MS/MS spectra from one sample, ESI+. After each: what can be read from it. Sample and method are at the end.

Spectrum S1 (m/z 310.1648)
m/z 107.0492, intensità 6 <C7H7O+> / m/z 115.0755, intensità 13 <C6H11O2+> / m/z 120.0809, intensità 11 <C8H10N+> / m/z 131.0706, intensità 3 / m/z 145.0865, intensità 3 / m/z 164.0706, intensità 5 <C9H10NO2+> / m/z 167.0580, intensità 11 <C8H9NO3+•> / m/z 168.0659, intensità 3 / m/z 182.0812, intensità 5 <C9H12NO3+> / m/z 192.0654, intensità 10 <C10H10NO3+> / m/z 206.1908, intensità 6 / m/z 208.0606, intensità 8 <C10H10NO4+> / m/z 209.0685, intensità 20 <C10H11NO4+•> / m/z 210.0763, intensità 100 <C10H12NO4+> / m/z 218.0812, intensità 4 / m/z 232.1002, intensità 6 / m/z 241.0948, intensità 9 / m/z 242.1025, intensità 7 <C11H16NO5+ (loss of C5H8)> / m/z 250.0891, intensità 13 / m/z 250.1093, intensità 6 / m/z 250.1440, intensità 4 / m/z 275.1280, intensità 3 / m/z 278.1049, intensità 3 / m/z 278.1393, intensità 47 <C15H20NO4+ (loss of CH4O)> / m/z 292.1573, intensità 3 / m/z 293.1400, intensità 4 <C16H21O5+ (loss of NH3)> / m/z 293.1884, intensità 7 / m/z 310.1634, intensità 21 <C16H24NO5+ precursor>
Annotation?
Best ion formula, uncertain: C16H24NO5+. tR 6.5 min.

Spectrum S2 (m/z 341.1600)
m/z 93.0699, intensità 4 <C7H9+> / m/z 107.0492, intensità 5 <C7H7O+> / m/z 133.1013, intensità 4 <C10H13+> / m/z 161.0963, intensità 24 <C11H13O+> / m/z 173.0964, intensità 6 <C12H13O+> / m/z 175.0754, intensità 7 <C11H11O2+> / m/z 175.1118, intensità 4 <C12H15O+> / m/z 177.0913, intensità 10 <C11H13O2+> / m/z 185.0963, intensità 6 <C13H13O+> / m/z 187.1118, intensità 4 <C13H15O+> / m/z 189.0912, intensità 81 <C12H13O2+> / m/z 203.1068, intensità 20 <C13H15O2+> / m/z 213.0916, intensità 6 <C14H13O2+> / m/z 217.0869, intensità 7 / m/z 217.1220, intensità 5 <C14H17O2+> / m/z 221.1170, intensità 8 <C13H17O3+> / m/z 231.1019, intensità 100 <C14H15O3+> / m/z 245.1173, intensità 10 <C15H17O3+ (loss of C2H8O4)> / m/z 247.1330, intensità 5 <C15H19O3+ (loss of C2H6O4)> / m/z 249.1121, intensità 12 <C14H17O4+ (loss of C3H8O3)> / m/z 259.0964, intensità 10 <C15H15O4+ (loss of C2H10O3)> / m/z 263.1275, intensità 19 <C15H19O4+ (loss of C2H6O3)> / m/z 273.1123, intensità 8 <C16H17O4+ (loss of CH8O3)> / m/z 277.1076, intensità 23 <C15H17O5+ (loss of C2H8O2)> / m/z 282.2065, intensità 11 / m/z 291.1226, intensità 15 <C16H19O5+ (loss of CH6O2)> / m/z 305.1384, intensità 6 <C17H21O5+ (loss of 2 H2O)> / m/z 309.1334, intensità 24 <C16H21O6+ (loss of CH4O)>
What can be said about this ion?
C17H25O7+; most likely C17H24O7 as [M+H]+. No structure assigned. tR 6.5 min.

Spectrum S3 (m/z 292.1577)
m/z 79.0544, intensità 4 <C6H7+> / m/z 81.0701, intensità 11 <C6H9+> / m/z 83.0859, intensità 10 <C6H11+> / m/z 93.0700, intensità 13 <C7H9+> / m/z 95.0855, intensità 13 <C7H11+> / m/z 97.0650, intensità 15 <C6H9O+> / m/z 101.0601, intensità 4 / m/z 105.0007, intensità 4 / m/z 107.0493, intensità 15 <C7H7O+> / m/z 107.0857, intensità 17 <C8H11+> / m/z 108.0526, intensità 10 / m/z 109.1013, intensità 8 <C8H13+> / m/z 111.0806, intensità 5 <C7H11O+> / m/z 111.1170, intensità 6 <C8H15+> / m/z 115.0754, intensità 4 / m/z 135.1170, intensità 58 <C10H15+> / m/z 143.0890, intensità 21 <C8H15S+> / m/z 153.1276, intensità 100 <C10H17O+> / m/z 171.1381, intensità 22 <C10H19O2+> / m/z 210.0780, intensità 7 / m/z 218.0813, intensità 5 / m/z 232.0992, intensità 4 / m/z 246.1525, intensità 6 <C12H24NO2S+ (loss of CH2O2)> / m/z 260.0923, intensità 5 / m/z 260.1277, intensità 7 / m/z 274.1468, intensità 7 <C13H24NO3S+ (loss of H2O)> / m/z 275.1313, intensità 55 <C13H23O4S+ (loss of NH3)> / m/z 292.1574, intensità 30 <C13H26NO4S+ precursor>
Best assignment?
Ion formula C13H26NO4S+; adduct and structure open. Likely class: Carboxylic acids and derivatives. tR 6.6 min.

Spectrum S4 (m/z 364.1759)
m/z 107.0492, intensità 8 <C7H7O+> / m/z 129.0547, intensità 6 <C6H9O3+> / m/z 137.0601, intensità 8 <C8H9O2+> / m/z 161.0965, intensità 4 <C11H13O+> / m/z 163.0755, intensità 5 <C10H11O2+> / m/z 189.0913, intensità 9 <C12H13O2+> / m/z 191.0687, intensità 4 / m/z 203.1073, intensità 7 <C13H15O2+> / m/z 205.0860, intensità 4 <C12H13O3+> / m/z 219.0659, intensità 7 <C12H11O4+> / m/z 226.0861, intensità 5 / m/z 231.1022, intensità 15 <C14H15O3+> / m/z 237.1101, intensità 5 / m/z 240.1022, intensità 8 / m/z 251.0913, intensità 14 <C13H15O5+> / m/z 254.1180, intensità 30 <C16H16NO2+> / m/z 255.1024, intensità 7 <C16H15O3+> / m/z 258.1134, intensità 8 <C15H16NO3+> / m/z 272.1285, intensità 34 <C16H18NO3+ (loss of C3H8O3)> / m/z 282.1128, intensità 30 <C17H16NO3+ (loss of C2H10O3)> / m/z 297.0964, intensità 8 / m/z 300.1230, intensità 100 <C17H18NO4+ (loss of C2H8O2)> / m/z 304.1555, intensità 6 <C17H22NO4+ (loss of C2H4O2)> / m/z 314.1388, intensità 56 <C18H20NO4+ (loss of CH6O2)> / m/z 332.1155, intensità 4 / m/z 332.1500, intensità 57 <C18H22NO5+ (loss of CH4O)> / m/z 347.1494, intensità 8 <C19H23O6+ (loss of NH3)> / m/z 364.1735, intensità 9 <C19H26NO6+ precursor>
Annotation?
Ion formula C19H26NO6+; adduct and structure open. tR 6.6 min.

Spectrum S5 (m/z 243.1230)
m/z 79.0545, intensità 12 <C6H7+> / m/z 81.0701, intensità 5 <C6H9+> / m/z 87.0442, intensità 5 <C4H7O2+> / m/z 91.0543, intensità 5 <C7H7+> / m/z 93.0699, intensità 3 / m/z 95.0492, intensità 5 <C6H7O+> / m/z 95.0856, intensità 5 <C7H11+> / m/z 105.0700, intensità 31 <C8H9+> / m/z 107.0493, intensità 19 <C7H7O+> / m/z 107.0858, intensità 3 / m/z 109.0649, intensità 14 <C7H9O+> / m/z 115.0391, intensità 32 <C5H7O3+> / m/z 117.0700, intensità 3 / m/z 123.0805, intensità 30 <C8H11O+> / m/z 133.0649, intensità 17 <C9H9O+> / m/z 135.0442, intensità 4 / m/z 135.0805, intensità 6 <C9H11O+> / m/z 137.0599, intensità 56 <C8H9O2+> / m/z 151.0755, intensità 100 <C9H11O2+ (loss of C3H8O3)> / m/z 161.0598, intensità 4 <C10H9O2+ (loss of C2H10O3)> / m/z 165.0913, intensità 9 <C10H13O2+ (loss of C2H6O3)> / m/z 168.9956, intensità 10 / m/z 169.0864, intensità 6 <C9H13O3+ (loss of C3H6O2)> / m/z 179.0705, intensità 71 <C10H11O3+ (loss of C2H8O2)> / m/z 183.1017, intensità 38 <C10H15O3+ (loss of C2H4O2)> / m/z 193.0865, intensità 3 / m/z 197.0808, intensità 16 <C10H13O4+ (loss of C2H6O)> / m/z 211.0967, intensità 38 <C11H15O4+ (loss of CH4O)>
Best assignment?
C12H19O5+; most likely C12H18O5 as [M+H]+. No structure assigned. tR 6.6 min.

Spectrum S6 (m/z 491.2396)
m/z 110.0601, intensità 5 <C6H8NO+> / m/z 136.0394, intensità 8 <C7H6NO2+> / m/z 136.0758, intensità 2 / m/z 138.0550, intensità 3 / m/z 152.0708, intensità 5 <C8H10NO2+> / m/z 162.0551, intensità 10 <C9H8NO2+> / m/z 180.0656, intensità 26 <C9H10NO3+> / m/z 188.1071, intensità 25 <C12H14NO+> / m/z 202.1225, intensità 2 / m/z 230.1178, intensità 74 <C14H16NO2+> / m/z 244.1334, intensità 4 / m/z 246.1125, intensità 3 / m/z 259.1079, intensità 9 <C14H15N2O3+> / m/z 262.1438, intensità 100 <C15H20NO3+> / m/z 294.1699, intensità 14 <C16H24NO4+> / m/z 301.1180, intensità 10 <C16H17N2O4+> / m/z 333.1446, intensità 10 <C17H21N2O5+> / m/z 381.1814, intensità 3 / m/z 423.1918, intensità 4 / m/z 441.2032, intensità 6 <C24H29N2O6+ (loss of CH6O2)> / m/z 455.2179, intensità 3 / m/z 473.2288, intensità 12 <C25H33N2O7+ (loss of H2O)>
Best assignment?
C25H35N2O8+; most likely C25H34N2O8 as [M+H]+. No structure assigned. tR 6.7 min.

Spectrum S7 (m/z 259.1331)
m/z 85.0650, intensità 5 <C5H9O+> / m/z 107.0493, intensità 4 <C7H7O+> / m/z 117.0701, intensità 12 <C9H9+> / m/z 129.0700, intensità 8 <C10H9+> / m/z 131.0493, intensità 4 / m/z 133.0649, intensità 5 <C9H9O+> / m/z 143.0857, intensità 7 <C11H11+> / m/z 145.0656, intensità 19 <C10H9O+> / m/z 147.0806, intensità 3 / m/z 153.0700, intensità 4 <C12H9+> / m/z 155.0858, intensità 4 <C12H11+> / m/z 157.0651, intensità 16 <C11H9O+> / m/z 157.1013, intensità 6 <C12H13+> / m/z 165.0701, intensità 4 / m/z 166.0780, intensità 9 / m/z 167.0855, intensità 9 <C13H11+ (loss of C3H8O3)> / m/z 171.0807, intensità 16 <C12H11O+ (loss of C4H8O2)> / m/z 171.1169, intensità 4 / m/z 181.0656, intensità 7 <C13H9O+ (loss of C3H10O2)> / m/z 181.1013, intensità 41 <C14H13+ (loss of C2H6O3)> / m/z 183.0807, intensità 6 <C13H11O+ (loss of C3H8O2)> / m/z 185.0963, intensità 30 <C13H13O+ (loss of C3H6O2)> / m/z 191.0858, intensità 5 <C15H11+ (loss of CH8O3)> / m/z 199.0756, intensità 11 <C13H11O2+ (loss of C3H8O)> / m/z 199.1118, intensità 24 <C14H15O+ (loss of C2H4O2)> / m/z 209.0965, intensità 24 <C15H13O+ (loss of CH6O2)> / m/z 227.1070, intensità 100 <C15H15O2+ (loss of CH4O)> / m/z 259.1332, intensità 21 <C16H19O3+ precursor>
Identity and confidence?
Ion formula C16H19O3+; adduct and structure open. tR 6.8 min.

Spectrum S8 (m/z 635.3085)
m/z 122.0602, intensità 9 <C7H8NO+> / m/z 136.0758, intensità 7 <C8H10NO+> / m/z 164.0707, intensità 9 <C9H10NO2+> / m/z 178.0864, intensità 6 <C10H12NO2+> / m/z 180.1020, intensità 4 <C10H14NO2+> / m/z 182.0810, intensità 4 <C9H12NO3+> / m/z 228.1247, intensità 4 / m/z 231.1495, intensità 8 <C14H19N2O+> / m/z 241.1337, intensità 4 <C15H17N2O+> / m/z 243.1128, intensità 5 <C14H15N2O2+> / m/z 245.1286, intensità 51 <C14H17N2O2+> / m/z 255.1492, intensità 9 <C16H19N2O+> / m/z 257.1285, intensità 17 <C15H17N2O2+> / m/z 281.1282, intensità 5 <C17H17N2O2+> / m/z 285.1235, intensità 18 <C16H17N2O3+> / m/z 299.1389, intensità 25 <C17H19N2O3+> / m/z 300.1477, intensità 5 / m/z 301.1546, intensità 27 <C17H21N2O3+> / m/z 303.1337, intensità 17 <C16H19N2O4+> / m/z 313.1544, intensità 21 <C18H21N2O3+> / m/z 315.1700, intensità 65 <C18H23N2O3+> / m/z 317.1497, intensità 24 <C17H21N2O4+> / m/z 318.1576, intensità 37 <C17H22N2O4+•> / m/z 331.1663, intensità 5 <C18H23N2O4+> / m/z 440.2188, intensità 14 <C24H30N3O5+> / m/z 514.2553, intensità 23 <C27H36N3O7+> / m/z 617.2975, intensità 5 <C34H41N4O7+ (loss of H2O)> / m/z 635.3088, intensità 100 <C34H43N4O8+ precursor>
Which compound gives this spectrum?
Ion formula C34H43N4O8+; adduct and structure open. Likely class: Tetrapyrroles and derivatives. tR 6.8 min.

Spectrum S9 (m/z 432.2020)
m/z 95.0495, intensità 3 / m/z 105.0700, intensità 4 / m/z 107.0493, intensità 12 <C7H7O+> / m/z 111.0442, intensità 4 / m/z 119.0858, intensità 4 / m/z 121.0651, intensità 4 / m/z 133.1012, intensità 3 / m/z 137.0602, intensità 4 / m/z 189.0910, intensità 5 <C12H13O2+> / m/z 231.1024, intensità 4 / m/z 255.1014, intensità 5 <C16H15O3+> / m/z 305.1383, intensità 4 / m/z 313.1305, intensità 9 / m/z 319.1546, intensità 4 / m/z 322.1440, intensità 30 <C20H20NO3+> / m/z 326.1385, intensità 11 <C19H20NO4+> / m/z 333.1336, intensità 4 / m/z 337.1293, intensità 4 <C17H21O7+ (loss of C6H9N)> / m/z 340.1548, intensità 30 <C20H22NO4+ (loss of C3H8O3)> / m/z 350.1376, intensità 6 <C21H20NO4+ (loss of C2H10O3)> / m/z 354.1745, intensità 5 / m/z 365.1608, intensità 5 <C19H25O7+ (loss of C4H5N)> / m/z 368.1501, intensità 47 <C21H22NO5+ (loss of C2H8O2)> / m/z 372.1831, intensità 6 / m/z 382.1681, intensità 5 / m/z 383.1722, intensità 4 / m/z 400.1763, intensità 100 <C22H26NO6+ (loss of CH4O)> / m/z 432.2045, intensità 7 <C23H30NO7+ precursor>
Which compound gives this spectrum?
Ion formula C23H30NO7+; adduct and structure open. tR 6.8 min.

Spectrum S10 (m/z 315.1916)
m/z 84.0446, intensità 16 <C4H6NO+> / m/z 100.1122, intensità 4 <C6H14N+> / m/z 109.0285, intensità 3 / m/z 113.0598, intensità 12 <C6H9O2+> / m/z 116.0707, intensità 36 <C5H10NO2+> / m/z 141.0547, intensità 11 <C7H9O3+> / m/z 158.0815, intensità 27 <C7H12NO3+> / m/z 159.0656, intensità 5 <C7H11O4+> / m/z 172.0969, intensità 6 <C8H14NO3+> / m/z 173.0811, intensità 25 <C8H13O4+> / m/z 190.1076, intensità 100 <C8H16NO4+> / m/z 255.1132, intensità 10 / m/z 283.1076, intensità 3 / m/z 315.1932, intensità 4 <C15H27N2O5+ precursor>
Identity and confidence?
C15H27N2O5+; most likely C15H26N2O5 as [M+H]+. No structure assigned. tR 6.8 min.

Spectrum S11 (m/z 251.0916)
m/z 107.0856, intensità 8 <C8H11+> / m/z 131.0494, intensità 18 <C9H7O+> / m/z 131.0856, intensità 8 <C10H11+> / m/z 133.0651, intensità 6 <C9H9O+> / m/z 135.0805, intensità 7 <C9H11O+> / m/z 139.0393, intensità 7 <C7H7O3+> / m/z 145.0647, intensità 6 <C10H9O+> / m/z 145.1011, intensità 8 <C11H13+> / m/z 149.0963, intensità 7 <C10H13O+> / m/z 159.0444, intensità 7 <C10H7O2+ (loss of C3H8O3)> / m/z 159.0807, intensità 6 <C11H11O+ (loss of C2H4O4)> / m/z 160.0520, intensità 6 / m/z 163.0756, intensità 12 <C10H11O2+ (loss of C3H4O3)> / m/z 173.0961, intensità 8 <C12H13O+ (loss of CH2O4)> / m/z 173.1329, intensità 6 / m/z 176.0470, intensità 14 <C10H8O3+•> / m/z 177.0912, intensità 8 <C11H13O2+ (loss of C2H2O3)> / m/z 187.0394, intensità 6 <C11H7O3+ (loss of C2H8O2)> / m/z 191.0705, intensità 100 <C11H11O3+ (loss of C2H4O2)> / m/z 191.1064, intensità 12 / m/z 201.0546, intensità 10 <C12H9O3+ (loss of CH6O2)> / m/z 205.0866, intensità 6 <C12H13O3+ (loss of CH2O2)> / m/z 205.1228, intensità 8 / m/z 219.0654, intensità 13 <C12H11O4+ (loss of CH4O)> / m/z 219.1009, intensità 6 / m/z 233.1175, intensità 7 / m/z 233.1541, intensità 6 / m/z 251.0913, intensità 7 <C13H15O5+ precursor>
Which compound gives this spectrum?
C13H15O5+; most likely C13H14O5 as [M+H]+. No structure assigned. tR 6.8 min.

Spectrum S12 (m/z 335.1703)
m/z 101.0234, intensità 7 <C4H5O3+> / m/z 111.0077, intensità 3 / m/z 119.0340, intensità 5 <C4H7O4+> / m/z 129.0183, intensità 100 <C5H5O4+> / m/z 139.0027, intensità 5 / m/z 143.0340, intensità 51 <C6H7O4+> / m/z 157.0134, intensità 5 <C6H5O5+> / m/z 171.0289, intensità 8 <C7H7O5+> / m/z 183.0654, intensità 5 <C9H11O4+> / m/z 185.0810, intensità 72 <C9H13O4+> / m/z 203.0912, intensità 2 / m/z 217.1073, intensità 11 <C10H17O5+> / m/z 299.1486, intensità 4 <C15H23O6+ (loss of 2 H2O)> / m/z 317.1603, intensità 2
Annotation?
C15H27O8+; most likely C15H26O8 as [M+H]+. No structure assigned. Likely class: Carboxylic acids and derivatives. tR 6.9 min.

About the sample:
Source given for the study: environmental samples
Acquired on: Q Exactive
Study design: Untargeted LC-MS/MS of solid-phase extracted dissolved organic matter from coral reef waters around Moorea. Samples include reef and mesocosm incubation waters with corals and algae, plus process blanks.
Setting: coral reef, Moorea
Extract: solid-phase extraction (PPL)
Material: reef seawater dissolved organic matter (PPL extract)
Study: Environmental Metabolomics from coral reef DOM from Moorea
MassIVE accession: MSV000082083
